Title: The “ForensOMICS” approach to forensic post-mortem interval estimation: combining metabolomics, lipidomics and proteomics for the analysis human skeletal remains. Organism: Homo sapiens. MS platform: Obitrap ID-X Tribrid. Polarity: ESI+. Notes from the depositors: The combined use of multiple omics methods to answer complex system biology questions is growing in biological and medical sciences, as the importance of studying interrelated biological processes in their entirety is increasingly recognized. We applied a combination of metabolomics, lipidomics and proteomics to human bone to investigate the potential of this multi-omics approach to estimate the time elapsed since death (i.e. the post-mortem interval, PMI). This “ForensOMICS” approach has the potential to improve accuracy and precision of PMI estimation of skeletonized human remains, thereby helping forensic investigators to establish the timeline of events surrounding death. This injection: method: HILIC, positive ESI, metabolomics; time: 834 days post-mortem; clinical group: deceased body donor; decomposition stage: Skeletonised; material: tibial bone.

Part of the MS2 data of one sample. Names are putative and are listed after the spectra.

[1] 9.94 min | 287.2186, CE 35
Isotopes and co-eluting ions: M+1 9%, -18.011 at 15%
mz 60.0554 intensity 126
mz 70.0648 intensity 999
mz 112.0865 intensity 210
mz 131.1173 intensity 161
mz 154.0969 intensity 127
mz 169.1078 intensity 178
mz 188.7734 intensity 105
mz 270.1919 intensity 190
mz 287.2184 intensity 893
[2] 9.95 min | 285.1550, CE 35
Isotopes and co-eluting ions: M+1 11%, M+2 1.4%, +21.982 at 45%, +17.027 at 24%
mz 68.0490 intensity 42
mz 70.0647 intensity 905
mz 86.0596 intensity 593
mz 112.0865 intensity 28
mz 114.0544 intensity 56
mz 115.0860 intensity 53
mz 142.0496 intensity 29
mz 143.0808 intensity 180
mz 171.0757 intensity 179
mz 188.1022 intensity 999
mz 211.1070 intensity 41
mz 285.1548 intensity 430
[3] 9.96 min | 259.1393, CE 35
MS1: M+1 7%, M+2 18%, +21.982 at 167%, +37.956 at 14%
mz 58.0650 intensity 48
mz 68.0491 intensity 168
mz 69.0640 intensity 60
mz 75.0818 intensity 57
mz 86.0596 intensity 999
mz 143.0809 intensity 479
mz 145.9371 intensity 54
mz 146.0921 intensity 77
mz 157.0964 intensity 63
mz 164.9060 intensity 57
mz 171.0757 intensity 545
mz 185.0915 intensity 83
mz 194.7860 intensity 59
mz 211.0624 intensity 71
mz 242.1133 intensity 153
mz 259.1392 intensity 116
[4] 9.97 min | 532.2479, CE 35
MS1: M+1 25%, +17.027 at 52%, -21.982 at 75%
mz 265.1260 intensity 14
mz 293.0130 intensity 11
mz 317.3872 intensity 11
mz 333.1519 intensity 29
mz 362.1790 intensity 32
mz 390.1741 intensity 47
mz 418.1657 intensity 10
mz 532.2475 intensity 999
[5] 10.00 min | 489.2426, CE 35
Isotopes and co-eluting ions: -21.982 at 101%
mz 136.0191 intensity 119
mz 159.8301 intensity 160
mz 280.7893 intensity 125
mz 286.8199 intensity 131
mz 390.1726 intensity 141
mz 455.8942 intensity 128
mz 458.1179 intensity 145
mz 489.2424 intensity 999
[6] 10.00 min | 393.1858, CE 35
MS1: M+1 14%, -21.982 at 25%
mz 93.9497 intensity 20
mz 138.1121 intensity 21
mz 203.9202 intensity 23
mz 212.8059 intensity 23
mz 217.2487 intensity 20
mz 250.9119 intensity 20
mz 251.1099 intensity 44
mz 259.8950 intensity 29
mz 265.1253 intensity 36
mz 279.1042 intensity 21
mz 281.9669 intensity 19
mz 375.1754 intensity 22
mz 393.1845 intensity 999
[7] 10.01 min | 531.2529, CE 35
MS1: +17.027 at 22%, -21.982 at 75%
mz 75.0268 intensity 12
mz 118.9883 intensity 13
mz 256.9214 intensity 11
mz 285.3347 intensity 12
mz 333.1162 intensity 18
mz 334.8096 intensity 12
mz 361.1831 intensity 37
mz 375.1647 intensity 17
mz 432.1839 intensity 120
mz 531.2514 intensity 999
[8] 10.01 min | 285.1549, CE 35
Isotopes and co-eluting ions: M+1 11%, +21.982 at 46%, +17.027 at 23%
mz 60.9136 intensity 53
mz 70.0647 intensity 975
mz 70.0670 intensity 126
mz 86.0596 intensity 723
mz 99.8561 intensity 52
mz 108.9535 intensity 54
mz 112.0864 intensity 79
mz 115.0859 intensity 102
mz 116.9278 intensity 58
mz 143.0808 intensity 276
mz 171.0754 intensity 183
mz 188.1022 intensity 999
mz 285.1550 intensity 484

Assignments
1 (287.2186): Ion C12H27N6O2+, likely [M+H]+ of C12H26N6O2; structure open. Class: Carboxylic acids and derivatives.
Peaks: m/z 70.0648 C4H8N+ | m/z 112.0865 C5H10N3+ | m/z 131.1173 C6H15N2O+ | m/z 154.0969 C7H12N3O+ | m/z 169.1078 C7H13N4O+ | m/z 270.1919 C12H24N5O2+ (NH3 lost) | m/z 287.2184 C12H27N6O2+ precursor
Ranked candidates for C12H26N6O2 [M+H]+: 0.19 CC(C)CNC(=O)CNC(=O)C(N)CCCN=C(N)N (in silico) | 0.81 something else
2 (285.1550): Ion C12H21N4O4+, likely [M+H]+ of C12H20N4O4; structure open. Class: Carboxylic acids and derivatives.
Peaks: m/z 68.0490 C4H6N+ | m/z 70.0647 C4H8N+ | m/z 86.0596 C4H8NO+ | m/z 114.0544 C5H8NO2+ | m/z 115.0860 C5H11N2O+ | m/z 143.0808 C6H11N2O2+ | m/z 171.0757 C7H11N2O3+ | m/z 188.1022 C7H14N3O3+ (C5H7NO lost) | m/z 211.1070 C10H15N2O3+ (C2H6N2O lost) | m/z 285.1548 C12H21N4O4+ precursor
Ranked candidates for C12H20N4O4 [M+H]+: 0.21 NC(=O)CNC(=O)C1CC(O)CN1C(=O)C1CCCN1 (in silico) | 0.79 something else
3 (259.1393): The ion is C10H19N4O4+. Class: Carboxylic acids and derivatives.
Peaks: m/z 58.0650 C3H8N+ | m/z 68.0491 C4H6N+ | m/z 86.0596 C4H8NO+ | m/z 143.0809 C6H11N2O2+ | m/z 146.0921 C5H12N3O2+ | m/z 157.0964 C7H13N2O2+ | m/z 171.0757 C7H11N2O3+ (C3H8N2O lost) | m/z 185.0915 C8H13N2O3+ (C2H6N2O lost) | m/z 242.1133 C10H16N3O4+ (NH3 lost) | m/z 259.1392 C10H19N4O4+ precursor
4 (532.2479): Not annotated.
5 (489.2426): Unassigned.
6 (393.1858): No annotation.
7 (531.2529): Unassigned.
8 (285.1549): Ion C12H21N4O4+, likely [M+H]+ of C12H20N4O4; structure open. Class: Carboxylic acids and derivatives.
Peaks: m/z 70.0647 C4H8N+ | m/z 86.0596 C4H8NO+ | m/z 112.0864 C5H10N3+ | m/z 115.0859 C5H11N2O+ | m/z 143.0808 C6H11N2O2+ | m/z 171.0754 C7H11N2O3+ | m/z 188.1022 C7H14N3O3+ (C5H7NO lost) | m/z 285.1550 C12H21N4O4+ precursor
Ranked candidates for C12H20N4O4 [M+H]+: 0.21 NC(=O)CNC(=O)C1CC(O)CN1C(=O)C1CCCN1 (in silico) | 0.79 something else
